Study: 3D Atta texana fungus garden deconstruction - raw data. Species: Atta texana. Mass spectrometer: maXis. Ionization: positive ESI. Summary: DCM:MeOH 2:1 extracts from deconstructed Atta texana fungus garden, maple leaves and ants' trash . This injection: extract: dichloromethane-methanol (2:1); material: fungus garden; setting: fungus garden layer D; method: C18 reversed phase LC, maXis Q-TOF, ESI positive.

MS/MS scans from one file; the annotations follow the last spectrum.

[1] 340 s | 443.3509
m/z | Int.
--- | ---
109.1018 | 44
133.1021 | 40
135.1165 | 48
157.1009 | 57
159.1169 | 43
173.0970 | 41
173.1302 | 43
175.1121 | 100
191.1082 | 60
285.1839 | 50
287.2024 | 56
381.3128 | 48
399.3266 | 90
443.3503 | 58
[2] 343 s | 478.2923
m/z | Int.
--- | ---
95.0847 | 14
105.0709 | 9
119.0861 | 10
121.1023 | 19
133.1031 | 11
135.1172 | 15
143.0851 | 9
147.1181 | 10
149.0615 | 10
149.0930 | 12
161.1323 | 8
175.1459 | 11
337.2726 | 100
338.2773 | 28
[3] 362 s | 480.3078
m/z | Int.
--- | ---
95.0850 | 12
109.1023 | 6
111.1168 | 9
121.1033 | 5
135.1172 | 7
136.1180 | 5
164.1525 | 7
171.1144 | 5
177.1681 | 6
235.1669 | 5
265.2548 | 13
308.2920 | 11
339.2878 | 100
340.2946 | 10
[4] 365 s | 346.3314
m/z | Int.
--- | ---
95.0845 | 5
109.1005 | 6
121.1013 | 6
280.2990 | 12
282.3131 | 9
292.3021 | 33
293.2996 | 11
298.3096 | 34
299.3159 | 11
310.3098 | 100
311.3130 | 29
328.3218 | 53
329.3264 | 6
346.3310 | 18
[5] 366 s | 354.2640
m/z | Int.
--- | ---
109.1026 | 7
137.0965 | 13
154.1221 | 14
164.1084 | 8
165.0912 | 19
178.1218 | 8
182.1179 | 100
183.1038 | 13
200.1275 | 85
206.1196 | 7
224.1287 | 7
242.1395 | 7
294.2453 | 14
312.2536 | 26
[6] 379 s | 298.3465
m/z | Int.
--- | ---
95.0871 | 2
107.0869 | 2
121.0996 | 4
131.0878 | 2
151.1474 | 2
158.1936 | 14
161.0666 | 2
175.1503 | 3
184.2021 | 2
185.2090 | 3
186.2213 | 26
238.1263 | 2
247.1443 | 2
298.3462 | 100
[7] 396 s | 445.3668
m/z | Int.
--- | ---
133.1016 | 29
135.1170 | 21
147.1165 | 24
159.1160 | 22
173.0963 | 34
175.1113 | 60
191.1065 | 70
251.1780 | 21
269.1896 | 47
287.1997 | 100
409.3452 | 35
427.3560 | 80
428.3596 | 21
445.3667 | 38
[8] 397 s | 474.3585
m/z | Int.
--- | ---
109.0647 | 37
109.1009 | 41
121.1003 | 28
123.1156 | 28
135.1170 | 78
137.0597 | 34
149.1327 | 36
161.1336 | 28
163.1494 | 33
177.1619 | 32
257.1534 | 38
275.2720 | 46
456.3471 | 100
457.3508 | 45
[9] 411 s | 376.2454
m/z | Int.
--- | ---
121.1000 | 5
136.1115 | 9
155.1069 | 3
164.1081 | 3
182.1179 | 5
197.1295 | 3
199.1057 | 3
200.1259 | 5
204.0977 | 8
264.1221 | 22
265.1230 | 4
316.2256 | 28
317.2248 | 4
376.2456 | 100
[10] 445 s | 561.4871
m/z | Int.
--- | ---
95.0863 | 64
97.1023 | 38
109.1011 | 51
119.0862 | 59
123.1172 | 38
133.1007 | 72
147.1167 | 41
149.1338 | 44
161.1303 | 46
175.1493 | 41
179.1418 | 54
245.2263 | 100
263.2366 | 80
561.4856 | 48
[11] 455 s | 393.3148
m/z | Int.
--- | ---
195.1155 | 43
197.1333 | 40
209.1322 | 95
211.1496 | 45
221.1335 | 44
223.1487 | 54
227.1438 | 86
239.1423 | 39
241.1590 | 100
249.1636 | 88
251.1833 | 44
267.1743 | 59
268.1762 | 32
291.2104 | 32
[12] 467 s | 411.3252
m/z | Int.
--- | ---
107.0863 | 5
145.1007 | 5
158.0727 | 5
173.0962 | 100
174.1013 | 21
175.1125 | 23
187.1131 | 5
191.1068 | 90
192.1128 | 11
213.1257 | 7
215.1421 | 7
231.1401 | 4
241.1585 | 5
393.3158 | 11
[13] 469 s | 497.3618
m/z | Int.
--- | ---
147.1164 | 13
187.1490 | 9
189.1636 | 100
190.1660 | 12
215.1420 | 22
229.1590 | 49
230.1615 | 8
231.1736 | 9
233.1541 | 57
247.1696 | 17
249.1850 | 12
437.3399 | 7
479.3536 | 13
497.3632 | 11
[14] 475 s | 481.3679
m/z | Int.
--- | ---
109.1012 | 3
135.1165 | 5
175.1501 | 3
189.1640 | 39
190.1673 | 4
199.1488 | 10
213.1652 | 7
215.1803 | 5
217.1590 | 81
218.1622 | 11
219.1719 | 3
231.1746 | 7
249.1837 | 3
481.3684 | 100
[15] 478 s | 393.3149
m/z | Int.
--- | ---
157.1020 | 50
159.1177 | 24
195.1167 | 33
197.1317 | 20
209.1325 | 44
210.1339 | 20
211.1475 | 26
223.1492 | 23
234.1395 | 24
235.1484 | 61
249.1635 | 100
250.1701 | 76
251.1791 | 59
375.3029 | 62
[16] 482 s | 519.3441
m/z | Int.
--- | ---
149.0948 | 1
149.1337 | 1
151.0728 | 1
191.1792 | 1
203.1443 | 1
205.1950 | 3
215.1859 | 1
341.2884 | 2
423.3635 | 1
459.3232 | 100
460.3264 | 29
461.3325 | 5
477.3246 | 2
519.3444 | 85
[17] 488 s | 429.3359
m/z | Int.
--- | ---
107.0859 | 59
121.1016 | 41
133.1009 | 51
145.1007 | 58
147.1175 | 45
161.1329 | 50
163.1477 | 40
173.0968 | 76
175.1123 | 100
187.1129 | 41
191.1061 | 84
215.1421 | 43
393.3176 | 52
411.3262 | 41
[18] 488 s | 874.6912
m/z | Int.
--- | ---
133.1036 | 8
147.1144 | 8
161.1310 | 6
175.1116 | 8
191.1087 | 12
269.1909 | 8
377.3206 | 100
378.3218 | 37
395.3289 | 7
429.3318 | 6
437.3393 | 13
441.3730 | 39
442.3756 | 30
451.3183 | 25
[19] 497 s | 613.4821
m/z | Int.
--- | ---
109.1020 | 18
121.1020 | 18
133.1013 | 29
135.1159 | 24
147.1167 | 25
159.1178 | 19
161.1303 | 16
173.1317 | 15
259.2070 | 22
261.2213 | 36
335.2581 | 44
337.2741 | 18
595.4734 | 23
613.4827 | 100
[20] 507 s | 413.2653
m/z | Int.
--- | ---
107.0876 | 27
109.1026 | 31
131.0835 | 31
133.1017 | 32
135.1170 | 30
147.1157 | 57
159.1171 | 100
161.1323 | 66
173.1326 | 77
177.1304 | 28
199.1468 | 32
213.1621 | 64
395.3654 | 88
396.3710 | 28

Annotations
1 (443.3509): Ion formula C29H47O3+; adduct and structure open. Class: Steroids and steroid derivatives.
2 (478.2923): LPE 18:2, C23H44NO7P, [M+H]+; lysophosphatidylethanolamine by its class-specific fragments.
3 (480.3078): [M+H]+ of LPE 18:1, C23H46NO7P (rule-based lipid annotation).
4 (346.3314): Likely formula C20H43NO3 ([M+H]+, ion C20H44NO3+).
5 (354.2640): Ion formula C20H36NO4+; adduct and structure open. (p = 1.00)
6 (298.3465): Ion formula C20H44N+; adduct and structure open. Class: Organonitrogen compounds. (p = 0.98)
7 (445.3668): Ion formula C29H49O3+; adduct and structure open. Class: Steroids and steroid derivatives. (p = 1.00)
8 (474.3585): Ion formula C29H48NO4+; adduct and structure open. (p = 0.94)
9 (376.2454): Ion formula C20H35NNaO4+; adduct and structure open. This ion alone may not settle the call. (p = 0.95)
10 (561.4871): Ion formula C36H65O4+; adduct and structure open. Class: Fatty Acyls.
11 (393.3148): Ion formula probably C28H41O+.
12 (411.3252): Ion formula C28H43O2+; adduct and structure open. Class: Steroids and steroid derivatives. (p = 1.00)
13 (497.3618): Ion formula C32H49O4+; adduct and structure open.
14 (481.3679): Ion formula C32H49O3+; adduct and structure open.
15 (393.3149): Ion formula probably C28H41O+. (p = 0.86)
16 (519.3441): Ion formula C32H48NaO4+; adduct and structure open. This ion alone may not settle the call.
17 (429.3359): Likely formula C28H44O3 ([M+H]+, ion C28H45O3+). Class: Steroids and steroid derivatives. (p = 0.77).
Chance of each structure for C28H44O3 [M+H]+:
- Ergosterol peroxide, CC(C)C(C)C=CC(C)C1CCC2C1(C)CCC1C23C=CC2(CC(O)CCC12C)OO3 (0.31)
- CC(C)CC=CC(C)C1CCC2C1(C)CCC1C23C=CC2(CC(C)(O)CCC12C)OO3 (0.09)
- CC(C)C(C)C=CC(C)C1CCC2(C)C1CCC1C3(C)CCC(O)CC34C=CC12OO4 (0.04)
- other (0.56)
18 (874.6912): Ion formula C56H92NO6+; adduct and structure open. Class: Glycerolipids.
19 (613.4821): Likely formula C39H64O5 ([M+H]+, ion C39H65O5+). Class: Glycerolipids. (p = 0.94)
20 (413.2653): Likely formula C24H38O4 ([M+Na]+, ion C24H38NaO4+).
